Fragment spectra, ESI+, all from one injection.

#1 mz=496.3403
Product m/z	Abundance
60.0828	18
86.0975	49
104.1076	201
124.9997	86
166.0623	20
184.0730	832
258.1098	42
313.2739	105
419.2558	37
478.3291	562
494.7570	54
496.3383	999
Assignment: Fragments are those of a lysophosphatidylcholine. Mass fits LPC 16:0, C24H50NO7P, as [M+H]+. It comes off at 1.7 min.
Fragment ions: 86.0975 C5H12N+ | 104.1076 C5H14NO+ | 124.9997 C2H6O4P+ | 184.0730 C5H15NO4P+ | 258.1098 C8H21NO6P+ | 313.2739 C19H37O3+ | 419.2558 C21H40O6P+ | 478.3291 C24H49NO6P+ | 496.3383 precursor

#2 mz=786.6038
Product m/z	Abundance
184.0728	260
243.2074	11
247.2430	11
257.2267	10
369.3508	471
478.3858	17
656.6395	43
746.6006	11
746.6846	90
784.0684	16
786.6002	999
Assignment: Fragments are those of a phosphatidylcholine. Mass fits PC 36:2, C44H84NO8P, as [M+H]+. It comes off at 11.2 min.
Fragment ions: 184.0728 C5H15NO4P+ | 369.3508 C27H45+ | 786.6002 precursor

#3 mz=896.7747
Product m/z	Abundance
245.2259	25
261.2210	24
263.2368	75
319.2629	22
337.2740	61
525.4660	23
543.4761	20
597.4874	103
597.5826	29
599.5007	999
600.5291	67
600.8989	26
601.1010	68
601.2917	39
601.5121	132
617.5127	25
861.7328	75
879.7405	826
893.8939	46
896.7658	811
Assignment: triacylglycerol; TG 54:6; C57H98O6; [M+NH4]+. It comes off at 10.1 min.
Fragment ions: 263.2368 C18H31O+ | 337.2740 C21H37O3+ | 597.4874 C39H65O4+ | 599.5007 C39H67O4+ | 861.7328 C57H97O5+ | 879.7405 C57H99O6+ | 896.7658 precursor

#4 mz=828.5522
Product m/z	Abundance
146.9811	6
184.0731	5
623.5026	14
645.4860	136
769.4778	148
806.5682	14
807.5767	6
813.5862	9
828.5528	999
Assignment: Likely formula C46H80NO8P ([M+Na]+, ion C46H80NNaO8P+). Likely class: Glycerophospholipids. It comes off at 6.2 min.
Fragment ions: 769.4778 C43H71NaO8P+ | 828.5528 precursor

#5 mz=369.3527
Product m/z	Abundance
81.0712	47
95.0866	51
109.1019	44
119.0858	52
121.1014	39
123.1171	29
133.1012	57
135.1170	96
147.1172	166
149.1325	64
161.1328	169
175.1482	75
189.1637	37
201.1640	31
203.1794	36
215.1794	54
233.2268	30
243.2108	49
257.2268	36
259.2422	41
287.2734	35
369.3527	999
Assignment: Ion formula C27H45+; adduct and structure open. Likely class: Steroids and steroid derivatives. It comes off at 10.8 min.
Fragment ions: 81.0712 C6H9+ | 95.0866 C7H11+ | 109.1019 C8H13+ | 119.0858 C9H11+ | 121.1014 C9H13+ | 123.1171 C9H15+ | 133.1012 C10H13+ | 135.1170 C10H15+ | 147.1172 C11H15+ | 149.1325 C11H17+ | 161.1328 C12H17+ | 175.1482 C13H19+ | 189.1637 C14H21+ | 201.1640 C15H21+ | 203.1794 C15H23+ | 215.1794 C16H23+ | 233.2268 C17H29+ | 243.2108 C18H27+ | 257.2268 C19H29+ | 259.2422 C19H31+ | 287.2734 C21H35+ | 369.3527 precursor

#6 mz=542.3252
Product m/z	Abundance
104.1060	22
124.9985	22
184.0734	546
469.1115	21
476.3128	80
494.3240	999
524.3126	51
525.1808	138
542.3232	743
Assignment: Level 3: LPC 20:5 | C28H48NO7P | [M+H]+. It comes off at 1.1 min.
Fragment ions: 184.0734 C5H15NO4P+ | 476.3128 C24H47NO6P+ | 524.3126 C28H47NO6P+ | 542.3232 precursor

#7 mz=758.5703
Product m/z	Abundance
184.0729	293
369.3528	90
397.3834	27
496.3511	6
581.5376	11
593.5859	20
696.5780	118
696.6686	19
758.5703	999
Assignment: Lipid: PC 34:2 (C42H80NO8P, [M+H]+). It comes off at 11.3 min.
Fragment ions: 184.0729 C5H15NO4P+ | 369.3528 C27H45+ | 397.3834 C29H49+ | 593.5859 C39H77O3+ | 758.5703 precursor

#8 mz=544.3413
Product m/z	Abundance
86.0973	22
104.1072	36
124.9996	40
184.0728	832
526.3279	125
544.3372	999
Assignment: Level 3: LPC 20:4 | C28H50NO7P | [M+H]+. Double-bond position and branching are not determined. It comes off at 1.2 min.
Fragment ions: 104.1072 C5H14NO+ | 124.9996 C2H6O4P+ | 184.0728 C5H15NO4P+ | 526.3279 C28H49NO6P+ | 544.3372 precursor

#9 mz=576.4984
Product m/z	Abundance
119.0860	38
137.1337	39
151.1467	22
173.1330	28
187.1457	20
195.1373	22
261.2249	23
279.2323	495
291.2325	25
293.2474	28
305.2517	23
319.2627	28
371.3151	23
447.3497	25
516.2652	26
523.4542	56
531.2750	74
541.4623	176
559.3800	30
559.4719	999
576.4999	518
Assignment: Likely formula C36H62O4 ([M+NH4]+, ion C36H66NO4+). It comes off at 4.3 min.
Fragment ions: 279.2323 C18H31O2+ | 523.4542 C36H59O2+ | 541.4623 C36H61O3+ | 559.4719 C36H63O4+ | 576.4999 precursor

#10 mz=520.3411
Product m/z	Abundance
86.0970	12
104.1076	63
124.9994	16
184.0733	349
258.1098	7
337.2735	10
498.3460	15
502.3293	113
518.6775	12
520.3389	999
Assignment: Level 3: LPC 18:2 | C26H50NO7P | [M+H]+. It comes off at 1.5 min.
Fragment ions: 104.1076 C5H14NO+ | 124.9994 C2H6O4P+ | 184.0733 C5H15NO4P+ | 502.3293 C26H49NO6P+ | 520.3389 precursor

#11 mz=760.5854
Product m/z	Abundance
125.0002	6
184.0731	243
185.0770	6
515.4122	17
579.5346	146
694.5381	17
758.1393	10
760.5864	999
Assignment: PC 34:1, C42H82NO8P, [M+H]+; phosphatidylcholine by its class-specific fragments. It comes off at 9.6 min.
Fragment ions: 184.0731 C5H15NO4P+ | 579.5346 C37H71O4+ | 694.5381 C37H77NO8P+ | 760.5864 precursor

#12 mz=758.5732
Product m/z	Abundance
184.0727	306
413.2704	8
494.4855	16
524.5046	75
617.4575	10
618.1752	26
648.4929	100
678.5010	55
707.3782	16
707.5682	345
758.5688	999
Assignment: Lipid: PC 34:2 (C42H80NO8P, [M+H]+). It comes off at 5.4 min.
Fragment ions: 184.0727 C5H15NO4P+ | 524.5046 C33H66NO3+ | 648.4929 C35H71NO7P+ | 758.5688 precursor

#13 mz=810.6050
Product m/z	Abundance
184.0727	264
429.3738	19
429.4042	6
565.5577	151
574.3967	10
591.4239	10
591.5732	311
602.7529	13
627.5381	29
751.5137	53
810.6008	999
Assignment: Level 3: PC 38:4 | C46H84NO8P | [M+H]+. It comes off at 11.3 min.
Fragment ions: 184.0727 C5H15NO4P+ | 429.3738 C29H49O2+ | 565.5577 C37H73O3+ | 591.5732 C39H75O3+ | 810.6008 precursor

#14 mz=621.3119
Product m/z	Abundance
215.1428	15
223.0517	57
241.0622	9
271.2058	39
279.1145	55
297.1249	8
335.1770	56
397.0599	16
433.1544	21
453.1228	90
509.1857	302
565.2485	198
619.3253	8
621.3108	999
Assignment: Likely formula C33H50O7P2 ([M+H]+, ion C33H51O7P2+). Likely class: Benzene and substituted derivatives. It comes off at 4.7 min.
Candidates for C33H50O7P2 [M+H]+, with the chance of each: CC(C)(C)c1ccc(OP2OCC3(CO2)COP(=O)(Oc2ccc(C(C)(C)C)cc2C(C)(C)C)OC3)c(C(C)(C)C)c1 0.30 | CC(C)(C)c1ccc(OP2(=O)OCC3(CO2)COP(=O)(c2ccc(C(C)(C)C)cc2C(C)(C)C)OC3)c(C(C)(C)C)c1 (in silico) 0.04 | none of these 0.66
Fragment ions: 215.1428 C15H19O+ | 223.0517 C11H12O3P+ | 271.2058 C19H27O+ | 397.0599 C17H19O7P2+ | 433.1544 C19H31O7P2+ | 453.1228 C21H27O7P2+ | 509.1857 C25H35O7P2+ | 565.2485 C29H43O7P2+ | 621.3108 precursor

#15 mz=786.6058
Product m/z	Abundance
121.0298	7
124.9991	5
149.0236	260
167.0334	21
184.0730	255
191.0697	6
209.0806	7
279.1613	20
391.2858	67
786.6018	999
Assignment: PC 36:2, C44H84NO8P, [M+H]+; phosphatidylcholine by its class-specific fragments. It comes off at 11.5 min.
Fragment ions: 149.0236 C8H5O3+ | 167.0334 C8H7O4+ | 184.0730 C5H15NO4P+ | 391.2858 C24H39O4+ | 786.6018 precursor

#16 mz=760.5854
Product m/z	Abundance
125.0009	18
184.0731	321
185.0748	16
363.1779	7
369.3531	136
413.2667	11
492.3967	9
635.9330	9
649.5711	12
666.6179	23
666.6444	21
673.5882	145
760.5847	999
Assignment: Lipid: PC 34:1 (C42H82NO8P, [M+H]+). It comes off at 11.2 min.
Fragment ions: 125.0009 C2H6O4P+ | 184.0731 C5H15NO4P+ | 369.3531 C27H45+ | 673.5882 C40H82O5P+ | 760.5847 precursor

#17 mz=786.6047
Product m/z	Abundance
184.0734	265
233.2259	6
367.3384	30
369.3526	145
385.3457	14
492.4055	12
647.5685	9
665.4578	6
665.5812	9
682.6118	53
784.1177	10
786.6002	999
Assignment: Lipid: PC 36:2 (C44H84NO8P, [M+H]+). It comes off at 9.9 min.
Fragment ions: 184.0734 C5H15NO4P+ | 367.3384 C27H43+ | 369.3526 C27H45+ | 385.3457 C27H45O+ | 492.4055 C30H54NO4+ | 786.6002 precursor

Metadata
Sample origin: Mus musculus
Time: 10 months
Treatment: maternal Mediterranean high-fat diet, no BPA
Material: plasma
Data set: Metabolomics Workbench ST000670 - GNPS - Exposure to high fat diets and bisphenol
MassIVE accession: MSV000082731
